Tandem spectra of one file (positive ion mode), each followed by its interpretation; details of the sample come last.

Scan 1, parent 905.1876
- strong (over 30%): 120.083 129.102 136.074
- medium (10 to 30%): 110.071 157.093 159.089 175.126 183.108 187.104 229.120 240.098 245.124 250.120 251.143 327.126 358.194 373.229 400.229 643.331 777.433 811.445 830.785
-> Unassigned. tR 404 s.

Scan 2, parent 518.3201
- strong (over 30%): 104.106 [C5H14NO+] 184.073 [C5H15NO4P+]
- medium (10 to 30%): 125.002 146.988 166.064 [C12H8N+] 264.266 [C18H34N+] 311.258 [C19H35O3+] 518.319 [precursor]
- weak (up to 10%): 98.986 110.072 179.965 202.014 230.079 [C13H12NO3+] 232.905 252.267 [C17H34N+] 294.242 [C18H32NO2+] 401.010 413.472 431.284 450.155 471.288 [C25H44O6P+ (loss of CH5NO)] 501.313
-> [M+H]+ of LPC 18:3, C26H48NO7P (rule-based lipid annotation). tR 485 s.

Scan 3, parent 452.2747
- strong (over 30%): 311.257 [C19H35O3+ (loss of C2H8NO4P)]
- medium (10 to 30%): 120.082 134.956 136.129 152.148 155.153 181.059 182.040 185.938 235.045 235.197 247.994 280.261 [C18H34NO+ (loss of C3H9O6P)] 288.870 298.054 309.823 331.212 341.266 [C20H37O4+ (loss of CH6NO3P)] 350.914 353.080 359.260 368.976
-> [M+H]+ of LPE 16:1, C21H42NO7P (rule-based lipid annotation). Double-bond position and branching are not determined. tR 489 s.

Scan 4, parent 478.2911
- strong (over 30%): 337.272 [C21H37O3+ (loss of C2H8NO4P)]
- medium (10 to 30%): 306.281 338.276
- weak (up to 10%): 95.087 124.011 127.109 133.099 137.130 155.009 [C3H8O5P+] 216.062 [C5H15NO6P+] 280.072 299.179 320.988 339.279
-> Fragments are those of a lysophosphatidylethanolamine. Mass fits LPE 18:2, C23H44NO7P, as [M+H]+. Double-bond position and branching are not determined. tR 507 s.

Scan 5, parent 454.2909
- strong (over 30%): 313.272 [C19H37O3+ (loss of C2H8NO4P)] 314.274
- medium (10 to 30%): 282.278 [C18H36NO+ (loss of C3H9O6P)]
- weak (up to 10%): 155.008 198.050 [C5H13NO5P+] 216.063 [C5H15NO6P+] 239.236 [C16H31O+] 255.923 283.282 292.143 315.271 393.242
-> Fragments are those of a lysophosphatidylethanolamine. Mass fits LPE 16:0, C21H44NO7P, as [M+H]+. Branching and the place of the chain on the backbone are not determined. tR 516 s.

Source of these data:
Organism: Mus musculus
Mass spectrometer: maXis
Preparation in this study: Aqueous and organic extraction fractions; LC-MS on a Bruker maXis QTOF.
Extract: aqueous
Data set: Mouse dataset
